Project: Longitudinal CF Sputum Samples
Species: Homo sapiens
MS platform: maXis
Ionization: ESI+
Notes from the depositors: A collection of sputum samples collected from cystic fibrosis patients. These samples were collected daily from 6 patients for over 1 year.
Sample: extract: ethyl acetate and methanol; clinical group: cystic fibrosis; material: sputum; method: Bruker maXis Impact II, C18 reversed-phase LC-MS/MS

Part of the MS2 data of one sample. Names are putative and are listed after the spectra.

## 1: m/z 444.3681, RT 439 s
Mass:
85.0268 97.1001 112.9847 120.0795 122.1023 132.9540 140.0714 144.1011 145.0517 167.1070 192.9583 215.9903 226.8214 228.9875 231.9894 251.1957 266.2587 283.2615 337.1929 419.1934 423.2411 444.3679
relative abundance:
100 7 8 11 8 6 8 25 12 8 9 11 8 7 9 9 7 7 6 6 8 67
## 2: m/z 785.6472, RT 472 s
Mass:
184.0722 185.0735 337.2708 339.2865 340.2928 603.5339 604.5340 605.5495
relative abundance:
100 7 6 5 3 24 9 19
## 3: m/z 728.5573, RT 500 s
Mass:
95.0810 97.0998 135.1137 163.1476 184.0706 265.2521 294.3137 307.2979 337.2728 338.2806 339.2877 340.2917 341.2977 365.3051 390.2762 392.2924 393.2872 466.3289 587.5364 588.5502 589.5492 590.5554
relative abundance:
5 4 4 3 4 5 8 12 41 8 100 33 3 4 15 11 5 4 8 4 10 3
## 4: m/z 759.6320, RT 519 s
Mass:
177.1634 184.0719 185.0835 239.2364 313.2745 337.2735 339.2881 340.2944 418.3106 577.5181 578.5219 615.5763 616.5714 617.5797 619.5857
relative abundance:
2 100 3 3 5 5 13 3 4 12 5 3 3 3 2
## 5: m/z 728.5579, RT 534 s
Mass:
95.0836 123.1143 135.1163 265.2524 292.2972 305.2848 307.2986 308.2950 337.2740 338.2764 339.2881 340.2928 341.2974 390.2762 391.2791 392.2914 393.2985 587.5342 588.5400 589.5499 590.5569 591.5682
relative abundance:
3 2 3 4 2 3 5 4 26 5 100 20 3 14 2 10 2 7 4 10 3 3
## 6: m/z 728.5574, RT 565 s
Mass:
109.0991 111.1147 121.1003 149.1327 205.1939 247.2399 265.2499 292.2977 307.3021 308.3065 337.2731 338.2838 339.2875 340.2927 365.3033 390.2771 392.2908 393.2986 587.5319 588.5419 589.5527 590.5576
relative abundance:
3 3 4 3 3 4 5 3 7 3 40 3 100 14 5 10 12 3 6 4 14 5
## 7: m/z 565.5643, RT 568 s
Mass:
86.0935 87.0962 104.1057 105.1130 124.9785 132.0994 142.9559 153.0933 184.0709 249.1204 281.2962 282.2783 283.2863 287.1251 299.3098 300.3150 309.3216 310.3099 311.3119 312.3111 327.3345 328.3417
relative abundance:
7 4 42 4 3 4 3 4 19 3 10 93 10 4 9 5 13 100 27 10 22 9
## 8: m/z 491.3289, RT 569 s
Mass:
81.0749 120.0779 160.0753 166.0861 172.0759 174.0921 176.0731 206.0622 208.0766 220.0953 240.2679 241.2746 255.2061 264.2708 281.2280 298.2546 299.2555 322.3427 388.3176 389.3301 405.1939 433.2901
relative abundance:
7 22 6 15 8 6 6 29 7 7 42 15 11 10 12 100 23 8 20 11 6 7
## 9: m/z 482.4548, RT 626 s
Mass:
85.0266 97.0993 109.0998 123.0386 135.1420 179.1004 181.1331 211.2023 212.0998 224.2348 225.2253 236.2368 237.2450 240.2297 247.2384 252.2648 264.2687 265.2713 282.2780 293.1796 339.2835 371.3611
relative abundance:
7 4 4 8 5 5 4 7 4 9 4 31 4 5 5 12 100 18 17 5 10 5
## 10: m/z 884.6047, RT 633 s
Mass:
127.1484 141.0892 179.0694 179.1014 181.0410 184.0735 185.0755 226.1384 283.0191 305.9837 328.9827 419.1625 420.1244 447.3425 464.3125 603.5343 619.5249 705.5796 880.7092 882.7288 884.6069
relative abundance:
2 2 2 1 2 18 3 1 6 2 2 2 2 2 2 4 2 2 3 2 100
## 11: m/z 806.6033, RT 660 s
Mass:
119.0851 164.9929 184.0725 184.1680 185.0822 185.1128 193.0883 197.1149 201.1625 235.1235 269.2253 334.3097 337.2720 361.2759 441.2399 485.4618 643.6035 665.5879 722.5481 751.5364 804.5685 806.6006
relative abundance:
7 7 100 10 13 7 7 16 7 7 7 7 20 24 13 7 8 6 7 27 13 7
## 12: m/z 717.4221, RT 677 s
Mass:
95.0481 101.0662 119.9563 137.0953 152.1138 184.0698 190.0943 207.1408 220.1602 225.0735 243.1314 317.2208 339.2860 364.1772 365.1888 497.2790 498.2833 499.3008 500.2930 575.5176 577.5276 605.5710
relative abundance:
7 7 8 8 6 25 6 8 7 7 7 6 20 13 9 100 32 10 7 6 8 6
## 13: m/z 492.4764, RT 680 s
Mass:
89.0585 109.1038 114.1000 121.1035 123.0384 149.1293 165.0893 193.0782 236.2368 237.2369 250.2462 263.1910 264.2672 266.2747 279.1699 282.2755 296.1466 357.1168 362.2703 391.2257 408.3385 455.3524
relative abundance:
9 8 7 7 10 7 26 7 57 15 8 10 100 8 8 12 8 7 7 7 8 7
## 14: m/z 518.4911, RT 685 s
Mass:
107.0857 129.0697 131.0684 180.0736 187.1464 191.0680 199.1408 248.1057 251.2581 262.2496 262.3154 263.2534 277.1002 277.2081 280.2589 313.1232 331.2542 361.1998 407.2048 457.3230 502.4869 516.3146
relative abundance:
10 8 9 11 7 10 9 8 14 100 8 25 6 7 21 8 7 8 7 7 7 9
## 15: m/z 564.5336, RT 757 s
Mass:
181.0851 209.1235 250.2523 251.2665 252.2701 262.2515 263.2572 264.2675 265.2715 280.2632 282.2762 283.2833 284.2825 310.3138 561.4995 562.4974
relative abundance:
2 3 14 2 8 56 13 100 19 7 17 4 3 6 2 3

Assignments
1 (444.3681): acylcarnitine; CAR 18:0;O; C25H49NO5; [M+H]+.
Peaks:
  m/z 97.1001 C7H13+
  m/z 120.0795 C8H10N+
  m/z 144.1011 C7H14NO2+
  m/z 283.2615 C18H35O2+ (loss of C7H15NO3)
  m/z 444.3679 C25H50NO5+ precursor
2 (785.6472): [M+H]+ of SM 40:2;O2, C45H89N2O6P (rule-based lipid annotation). Sum composition; the individual chains are not resolved.
Peaks:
  m/z 337.2708 C21H37O3+
  m/z 339.2865 C21H39O3+
3 (728.5573): Likely formula C41H78NO7P ([M+H]+, ion C41H79NO7P+). Class: Glycerophospholipids.
Peaks:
  m/z 265.2521 C18H33O+
  m/z 294.3137 C20H40N+
  m/z 307.2979 C21H39O+
  m/z 337.2728 C21H37O3+
  m/z 339.2877 C21H39O3+
  m/z 392.2924 C27H38NO+
  m/z 587.5364 C39H71O3+ (loss of C2H8NO4P)
  m/z 589.5492 C39H73O3+ (loss of C2H6NO4P)
4 (759.6320): Level 3: SM 38:1;O2 | C43H87N2O6P | [M+H]+. Only the total of carbons and double bonds is known.
5 (728.5579): Likely formula C41H78NO7P ([M+H]+, ion C41H79NO7P+). Class: Glycerophospholipids.
Peaks:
  m/z 307.2986 C21H39O+
  m/z 337.2740 C24H35N+•
  m/z 339.2881 C21H39O3+
  m/z 587.5342 C39H71O3+ (loss of C2H8NO4P)
  m/z 589.5499 C39H73O3+ (loss of C2H6NO4P)
6 (728.5574): Likely formula C41H78NO7P ([M+H]+, ion C41H79NO7P+). Class: Glycerophospholipids.
Peaks:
  m/z 265.2499 C18H33O+
  m/z 337.2731 C21H37O3+
  m/z 339.2875 C21H39O3+
  m/z 365.3033 C23H41O3+
  m/z 390.2771 C27H36NO+
  m/z 589.5527 C39H73O3+ (loss of C2H6NO4P)
7 (565.5643): Likely formula C36H72N2O2 ([M+H]+, ion C36H73N2O2+). Class: Fatty Acyls.
Peaks:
  m/z 104.1057 C5H14NO+
  m/z 282.2783 C18H36NO+
  m/z 310.3099 C20H40NO+
  m/z 327.3345 C20H43N2O+
Possible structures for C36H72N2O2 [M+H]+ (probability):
  N-[2-(hexadecanoylamino)ethyl]octadecanamide, CCCCCCCCCCCCCCCCCC(=O)NCCNC(=O)CCCCCCCCCCCCCCC 60%
  none of these 40%
8 (491.3289): Likely formula C28H46N2O3S ([M+H]+, ion C28H47N2O3S+). Class: Carboxylic acids and derivatives.
Peaks:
  m/z 160.0753 C10H10NO+
  m/z 176.0731 C7H14NO2S+
  m/z 206.0622 C11H12NOS+
  m/z 208.0766 C11H14NOS+
  m/z 220.0953 C12H14NO3+
  m/z 240.2679 C16H34N+
  m/z 255.2061 C14H27N2O2+
  m/z 281.2280 C18H33S+
  m/z 298.2546 C18H36NS+ (loss of C10H11NO3)
  m/z 322.3427 C22H44N+ (loss of C6H3NO3S)
  m/z 388.3176 C25H42NO2+ (loss of C3H5NOS)
Possible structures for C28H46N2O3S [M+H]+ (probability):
  CCCCCCCCCCCCCCCC1NC(C(=O)NC(Cc2ccccc2)C(=O)O)CS1 (in silico) 19%
  none of these 81%
9 (482.4548): ceramide; Cer 30:1;O2; C30H59NO3; [M+H]+.
Peaks:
  m/z 109.0998 C8H13+
  m/z 224.2348 C15H30N+
  m/z 236.2368 C16H30N+
  m/z 240.2297 C15H30NO+
  m/z 282.2780 C18H36NO+
10 (884.6047): No confident match or formula.
11 (806.6033): Ion formula probably C47H85NO7P+. Class: Glycerophospholipids.
Peaks:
  m/z 119.0851 C9H11+
  m/z 164.9929 C4H6O5P+
  m/z 184.1680 C11H22NO+
  m/z 185.0822 C12H11NO+•
  m/z 197.1149 C11H17O3+
  m/z 201.1625 C15H21+
  m/z 269.2253 C20H29+
  m/z 334.3097 C22H40NO+
  m/z 337.2720 C21H37O3+
  m/z 361.2759 C26H35N+•
  m/z 806.6006 C47H85NO7P+ precursor
12 (717.4221): Unassigned.
13 (492.4764): [M+H-H2O]+ of Cer 32:1;O2, C32H63NO3 (rule-based lipid annotation).
Peaks:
  m/z 165.0893 C10H13O2+
  m/z 236.2368 C16H30N+
  m/z 264.2672 C18H34N+
  m/z 282.2755 C18H36NO+
14 (518.4911): Composition C34H64NO2+; not identified further.
Peaks:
  m/z 107.0857 C8H11+
  m/z 129.0697 C10H9+
  m/z 187.1464 C14H19+
  m/z 262.2496 C18H32N+
15 (564.5336): Fragments are those of a ceramide. Mass fits Cer 36:2;O2, C36H69NO3, as [M+H]+.
Peaks:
  m/z 250.2523 C17H32N+
  m/z 262.2515 C18H32N+
  m/z 264.2675 C18H34N+
  m/z 282.2762 C18H36NO+
